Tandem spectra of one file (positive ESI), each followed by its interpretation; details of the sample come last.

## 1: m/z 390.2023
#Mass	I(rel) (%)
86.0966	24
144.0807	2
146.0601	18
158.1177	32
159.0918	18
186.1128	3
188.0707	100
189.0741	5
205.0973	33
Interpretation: Peaks explained: 205.0973 C11H13N2O2+, 188.0707 C11H10NO2+, 159.0918 C10H11N2+, 158.1177 C8H16NO2+, 146.0601 C9H8NO+, 86.0966 C5H12N+. Ion C20H28N3O5+, likely [M+H]+ of C20H27N3O5; structure open. Likely class: Carboxylic acids and derivatives. (p = 1.00). It comes off at 3.9 min.
Candidates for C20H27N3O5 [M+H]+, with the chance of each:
  CC(C)CC(NC(=O)C(C)O)C(=O)NC(Cc1c[nH]c2ccccc12)C(=O)O (in silico), p=0.09
  CCC(C)C(NC(=O)C(C)O)C(=O)NC(Cc1c[nH]c2ccccc12)C(=O)O (in silico), p=0.05
  not listed, p=0.86

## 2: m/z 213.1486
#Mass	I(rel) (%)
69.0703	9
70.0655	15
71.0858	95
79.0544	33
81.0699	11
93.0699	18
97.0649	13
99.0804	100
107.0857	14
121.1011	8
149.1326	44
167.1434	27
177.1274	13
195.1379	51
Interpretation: Level 4: C12H21O3+. It comes off at 3.9 min.

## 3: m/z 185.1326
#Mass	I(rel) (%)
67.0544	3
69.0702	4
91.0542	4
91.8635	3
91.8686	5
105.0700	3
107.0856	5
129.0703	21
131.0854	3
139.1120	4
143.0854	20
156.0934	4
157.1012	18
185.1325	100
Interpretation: The ion is C14H17+. (p = 1.00). It comes off at 3.9 min.

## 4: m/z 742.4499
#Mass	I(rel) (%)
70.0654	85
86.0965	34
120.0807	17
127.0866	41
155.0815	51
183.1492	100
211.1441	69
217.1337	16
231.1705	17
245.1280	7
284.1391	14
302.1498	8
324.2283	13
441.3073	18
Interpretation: Ion C38H60N7O8+, likely [M+H]+ of C38H59N7O8; structure open. (p = 0.99). It comes off at 3.9 min.
Candidates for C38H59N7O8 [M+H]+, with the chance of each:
  CCC(C)C(NC(=O)C(NC(=O)C1CCCN1C(=O)C(Cc1ccccc1)NC(=O)C1CCCN1C(=O)CN)C(C)CC)C(=O)NC(C(=O)O)C(C)C, p=0.48
  CCC(C)C(NC(=O)C1CCCN1C(=O)C(Cc1ccccc1)NC(=O)C1CCCN1C(=O)CN)C(=O)NC(CC(C)C)C(=O)NC(C(=O)O)C(C)C, p=0.12
  not listed, p=0.40

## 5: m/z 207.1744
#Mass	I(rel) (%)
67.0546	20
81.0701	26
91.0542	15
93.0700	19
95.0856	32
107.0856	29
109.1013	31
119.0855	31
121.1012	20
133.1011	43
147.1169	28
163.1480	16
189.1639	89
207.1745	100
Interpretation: The ion is C14H23O+. (p = 1.00). It comes off at 4.0 min.

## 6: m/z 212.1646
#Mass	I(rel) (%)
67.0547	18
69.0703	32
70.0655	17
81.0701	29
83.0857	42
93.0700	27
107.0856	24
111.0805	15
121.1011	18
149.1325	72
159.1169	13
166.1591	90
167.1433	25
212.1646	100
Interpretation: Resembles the [M+H-H2O]+ spectrum of Dodecanedioic acid (O=C(O)CCCCCCCCCCC(=O)O, m/z 213.1485); the precursor differs by +HN -O. (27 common, 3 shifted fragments) Ion formula C12H22NO2+. The formula is firmer than the structure. It comes off at 4.0 min.

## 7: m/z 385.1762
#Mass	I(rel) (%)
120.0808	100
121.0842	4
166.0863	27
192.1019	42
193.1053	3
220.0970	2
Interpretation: Assigned ions: 192.1019 C11H14NO2+, 120.0808 C8H10N+. Ion C21H25N2O5+, likely [M+H]+ of C21H24N2O5; structure open. Likely class: Carboxylic acids and derivatives. (p = 0.99). It comes off at 4.0 min.
Candidates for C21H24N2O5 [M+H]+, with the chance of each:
  CC(O)C(=O)NC(Cc1ccccc1)C(=O)NC(Cc1ccccc1)C(=O)O (in silico), p=0.17
  not listed, p=0.83

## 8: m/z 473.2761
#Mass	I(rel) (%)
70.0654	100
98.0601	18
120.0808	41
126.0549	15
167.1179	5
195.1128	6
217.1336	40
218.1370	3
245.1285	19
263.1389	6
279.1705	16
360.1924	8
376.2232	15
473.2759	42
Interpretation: Main product ions: 120.0808 C8H10N+, 70.0654 C4H8N+. Ion C25H37N4O5+, likely [M+H]+ of C25H36N4O5; structure open. Likely class: Polypeptides. (p = 1.00). It comes off at 4.0 min.
Candidates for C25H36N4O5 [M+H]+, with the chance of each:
  CC(C)CC(NC(=O)C(Cc1ccccc1)NC(=O)C1CCCN1C(=O)C1CCCN1)C(=O)O (in silico), p=0.16
  CCC(C)C(NC(=O)C(Cc1ccccc1)NC(=O)C1CCCN1C(=O)C1CCCN1)C(=O)O (in silico), p=0.07
  not listed, p=0.77

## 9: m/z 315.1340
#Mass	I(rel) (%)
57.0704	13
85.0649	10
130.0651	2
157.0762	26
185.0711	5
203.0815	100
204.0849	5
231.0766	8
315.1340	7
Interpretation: Fragment formulas: 203.0815 C11H11N2O2+, 157.0762 C10H9N2+, 85.0649 C5H9O+, 57.0704 C4H9+. Ion C17H19N2O4+, likely [M+H]+ of C17H18N2O4; structure open. (p = 0.71). It comes off at 4.0 min.

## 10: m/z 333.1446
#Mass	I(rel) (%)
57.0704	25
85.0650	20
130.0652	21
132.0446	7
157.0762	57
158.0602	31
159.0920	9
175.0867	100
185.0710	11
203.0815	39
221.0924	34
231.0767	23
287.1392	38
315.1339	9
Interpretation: Fragment formulas: 203.0815 C11H11N2O2+, 175.0867 C10H11N2O+, 157.0762 C10H9N2+. Ion C17H21N2O5+, likely [M+H]+ of C17H20N2O5; structure open. (p = 0.89). It comes off at 4.0 min.

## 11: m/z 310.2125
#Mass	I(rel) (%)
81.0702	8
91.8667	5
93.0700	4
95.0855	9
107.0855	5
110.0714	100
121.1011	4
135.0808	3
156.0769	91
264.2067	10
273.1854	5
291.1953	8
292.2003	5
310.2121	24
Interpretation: Level 3: C16H27N3O3 | [M+H]+ | C10:0 N-Acyl Histidine or isomer | CCCCCCCCCC(=O)NC(Cc1c[nH]cn1)C(=O)O The spectrum does not separate it from His-C10:0 (CCCCCCCCCC(=O)NC(Cc1ncc[nH]1)C(=O)O). It comes off at 4.1 min.

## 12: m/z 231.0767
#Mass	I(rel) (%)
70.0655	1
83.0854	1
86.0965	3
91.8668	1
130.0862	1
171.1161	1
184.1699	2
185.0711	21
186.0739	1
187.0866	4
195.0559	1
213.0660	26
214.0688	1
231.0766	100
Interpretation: The ion is C12H11N2O3+. (p = 1.00). It comes off at 4.1 min.

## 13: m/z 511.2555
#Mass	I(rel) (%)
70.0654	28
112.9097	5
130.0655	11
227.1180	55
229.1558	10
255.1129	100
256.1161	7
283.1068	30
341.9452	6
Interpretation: Main product ions: 255.1129 C15H15N2O2+, 227.1180 C14H15N2O+, 130.0655 C9H8N+, 70.0654 C4H8N+. Ion C27H35N4O6+, likely [M+H]+ of C27H34N4O6; structure open. (p = 0.95). It comes off at 4.1 min.

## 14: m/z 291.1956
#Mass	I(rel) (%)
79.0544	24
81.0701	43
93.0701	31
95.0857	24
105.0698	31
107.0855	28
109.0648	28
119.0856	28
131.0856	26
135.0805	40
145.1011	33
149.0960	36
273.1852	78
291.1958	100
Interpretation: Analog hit: FA 18:2;O3 | [M+H-2H2O]+ | delta -2.0157 | -H2. (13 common, 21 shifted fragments) Ion formula C18H27O3+. The formula is firmer than the structure. It comes off at 4.1 min.

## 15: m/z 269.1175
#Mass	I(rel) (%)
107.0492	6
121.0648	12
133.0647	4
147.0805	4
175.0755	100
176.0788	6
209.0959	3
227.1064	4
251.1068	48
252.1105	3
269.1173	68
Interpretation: Fragment formulas: 251.1068 C17H15O2+, 175.0755 C11H11O2+, 121.0648 C8H9O+. The ion is C17H17O3+. (p = 1.00). It comes off at 4.1 min.

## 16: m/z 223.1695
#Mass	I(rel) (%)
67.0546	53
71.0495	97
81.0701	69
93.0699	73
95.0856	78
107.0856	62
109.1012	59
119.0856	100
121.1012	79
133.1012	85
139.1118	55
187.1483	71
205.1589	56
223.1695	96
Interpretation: The ion is C14H23O2+. (p = 1.00). It comes off at 4.1 min.

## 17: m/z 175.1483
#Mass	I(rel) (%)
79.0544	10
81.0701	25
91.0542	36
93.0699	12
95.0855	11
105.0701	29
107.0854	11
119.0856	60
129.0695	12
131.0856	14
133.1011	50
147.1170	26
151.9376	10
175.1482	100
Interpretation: The ion is C13H19+. (p = 0.99). It comes off at 4.2 min.

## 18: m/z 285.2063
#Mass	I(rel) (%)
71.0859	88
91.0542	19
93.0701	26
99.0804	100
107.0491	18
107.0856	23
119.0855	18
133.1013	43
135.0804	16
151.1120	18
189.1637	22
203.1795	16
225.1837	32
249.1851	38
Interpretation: The ion is C16H29O4+. (p = 0.99). It comes off at 4.2 min.

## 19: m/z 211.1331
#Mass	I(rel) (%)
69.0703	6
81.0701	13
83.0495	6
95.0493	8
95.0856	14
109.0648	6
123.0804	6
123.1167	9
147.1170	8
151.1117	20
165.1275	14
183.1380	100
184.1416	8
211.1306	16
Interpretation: The ion is C12H19O3+. (p = 1.00). It comes off at 4.2 min.

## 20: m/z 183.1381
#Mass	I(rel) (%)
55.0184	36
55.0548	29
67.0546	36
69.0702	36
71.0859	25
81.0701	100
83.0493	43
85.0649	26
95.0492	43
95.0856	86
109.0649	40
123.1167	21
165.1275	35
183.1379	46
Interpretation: Assigned ions: 95.0856 C7H11+, 95.0492 C6H7O+, 81.0701 C6H9+. The ion is C11H19O2+. (p = 1.00) May be an in-source fragment of scan 19. It comes off at 4.2 min.

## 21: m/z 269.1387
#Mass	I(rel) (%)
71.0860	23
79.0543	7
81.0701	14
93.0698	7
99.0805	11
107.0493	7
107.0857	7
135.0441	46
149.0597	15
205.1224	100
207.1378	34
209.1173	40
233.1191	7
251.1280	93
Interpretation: Fragment formulas: 251.1280 C14H19O4+, 205.1224 C13H17O2+. The ion is C14H21O5+. (p = 0.95). It comes off at 4.2 min.

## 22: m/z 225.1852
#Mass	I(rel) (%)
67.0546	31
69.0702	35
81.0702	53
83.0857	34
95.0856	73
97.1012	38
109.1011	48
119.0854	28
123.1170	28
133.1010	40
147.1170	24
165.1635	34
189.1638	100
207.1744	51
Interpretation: The ion is C14H25O2+. (p = 1.00). It comes off at 4.2 min.

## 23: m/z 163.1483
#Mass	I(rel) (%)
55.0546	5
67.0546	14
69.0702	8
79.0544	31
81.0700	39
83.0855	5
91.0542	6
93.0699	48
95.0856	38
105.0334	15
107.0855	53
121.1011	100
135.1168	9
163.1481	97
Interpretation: Peaks explained: 121.1011 C9H13+, 107.0855 C8H11+, 93.0699 C7H9+, 81.0700 C6H9+. The ion is C12H19+. (p = 1.00). It comes off at 4.3 min.

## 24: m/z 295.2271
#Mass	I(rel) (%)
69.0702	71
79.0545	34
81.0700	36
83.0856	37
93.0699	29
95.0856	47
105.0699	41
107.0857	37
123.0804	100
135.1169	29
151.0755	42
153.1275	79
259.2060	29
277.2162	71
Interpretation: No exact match. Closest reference: FA 18:2;O ([M+H]+ 297.2424), shifted by -2.0157 (-H2). (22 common, 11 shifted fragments) So [M+H]+ of C18H30O3. The link is tentative. It comes off at 4.3 min.

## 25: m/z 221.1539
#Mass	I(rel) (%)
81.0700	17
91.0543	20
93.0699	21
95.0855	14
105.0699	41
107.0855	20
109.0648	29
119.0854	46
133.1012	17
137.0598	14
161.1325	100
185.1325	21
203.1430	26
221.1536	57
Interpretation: The ion is C14H21O2+. (p = 1.00). It comes off at 4.3 min.

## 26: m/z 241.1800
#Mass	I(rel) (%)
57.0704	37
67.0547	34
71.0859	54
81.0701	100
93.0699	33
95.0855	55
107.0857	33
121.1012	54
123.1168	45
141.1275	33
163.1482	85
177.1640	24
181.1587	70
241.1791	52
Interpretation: Assigned ions: 163.1482 C12H19+, 81.0701 C6H9+. Level 3: related to the [M+H-H2O]+ ion of 12-Hydroxy lauric acid, O=C(O)CCCCCCCCCCCO, with +C2H2O (+42.0106 Da). 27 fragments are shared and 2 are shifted. That gives C14H25O3+. The formula is firmer than the structure. It comes off at 4.3 min.

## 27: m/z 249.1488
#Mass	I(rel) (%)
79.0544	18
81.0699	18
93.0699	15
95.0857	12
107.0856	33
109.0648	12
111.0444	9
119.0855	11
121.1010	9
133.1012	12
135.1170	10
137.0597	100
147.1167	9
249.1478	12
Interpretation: Main product ions: 137.0597 C8H9O2+, 109.0648 C7H9O+, 107.0856 C8H11+, 93.0699 C7H9+, 81.0699 C6H9+, 79.0544 C6H7+. Ion C15H21O3+, likely [M+H]+ of C15H20O3; structure open. (p = 0.77). It comes off at 4.3 min.

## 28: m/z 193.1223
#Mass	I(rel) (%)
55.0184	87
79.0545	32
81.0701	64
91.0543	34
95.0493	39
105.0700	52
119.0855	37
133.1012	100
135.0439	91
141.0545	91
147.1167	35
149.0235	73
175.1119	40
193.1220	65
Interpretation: The ion is C12H17O2+. (p = 0.99). It comes off at 4.3 min.

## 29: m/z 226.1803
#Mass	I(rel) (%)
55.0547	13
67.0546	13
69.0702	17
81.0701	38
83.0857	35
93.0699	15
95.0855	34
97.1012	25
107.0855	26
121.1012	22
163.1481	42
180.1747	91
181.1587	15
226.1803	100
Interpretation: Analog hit: FA 13:1;O2 | [M+H-H2O]+ | delta -0.9840 | +HN -O. (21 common, 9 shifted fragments) That gives C13H24NO2+. Most simply O replaced by NH (such as acid to amide), position undetermined. Treat the relationship as a lead only. It comes off at 4.3 min.

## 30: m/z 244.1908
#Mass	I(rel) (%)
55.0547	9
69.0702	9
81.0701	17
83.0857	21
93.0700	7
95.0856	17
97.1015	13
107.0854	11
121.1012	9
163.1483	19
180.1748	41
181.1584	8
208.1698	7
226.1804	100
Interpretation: Ion C13H26NO3+, likely [M+H]+ of C13H25NO3; structure open. (p = 0.97). It comes off at 4.3 min.
Candidates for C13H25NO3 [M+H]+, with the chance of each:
  13-amino-13-oxotridecanoic acid, NC(=O)CCCCCCCCCCCC(=O)O (in silico), p=0.21
  not listed, p=0.79

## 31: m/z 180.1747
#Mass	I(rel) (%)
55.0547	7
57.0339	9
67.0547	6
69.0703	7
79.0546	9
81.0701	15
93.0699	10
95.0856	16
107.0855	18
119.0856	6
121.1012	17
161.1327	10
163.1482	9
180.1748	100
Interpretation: The ion is C12H22N+. May be an in-source fragment. (p = 1.00) May be an in-source fragment of scan 29. It comes off at 4.4 min.

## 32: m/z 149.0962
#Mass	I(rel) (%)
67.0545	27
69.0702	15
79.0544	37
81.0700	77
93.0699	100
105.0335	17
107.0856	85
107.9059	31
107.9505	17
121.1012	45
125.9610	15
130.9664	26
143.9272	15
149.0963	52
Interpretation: Fragment formulas: 107.0856 C8H11+, 93.0699 C7H9+. The ion is C10H13O+. (p = 1.00). It comes off at 4.4 min.

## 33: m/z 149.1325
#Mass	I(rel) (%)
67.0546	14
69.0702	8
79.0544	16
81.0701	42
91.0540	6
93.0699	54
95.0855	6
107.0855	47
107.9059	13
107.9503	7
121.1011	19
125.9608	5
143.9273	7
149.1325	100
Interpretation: The ion is C11H17+. (p = 1.00). It comes off at 4.4 min.

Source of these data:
Organism or sample type: Pseudomonas psychrophila
Instrument: Q Exactive
Preparation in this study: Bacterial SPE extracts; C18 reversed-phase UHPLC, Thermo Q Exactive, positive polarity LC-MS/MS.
Dose: 3 mM
Method: C18 RP, positive, Q Exactive
Treatment: 3 mM iron added
Study: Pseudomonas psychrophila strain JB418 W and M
Tags: bacteria, cheese culture
Accession: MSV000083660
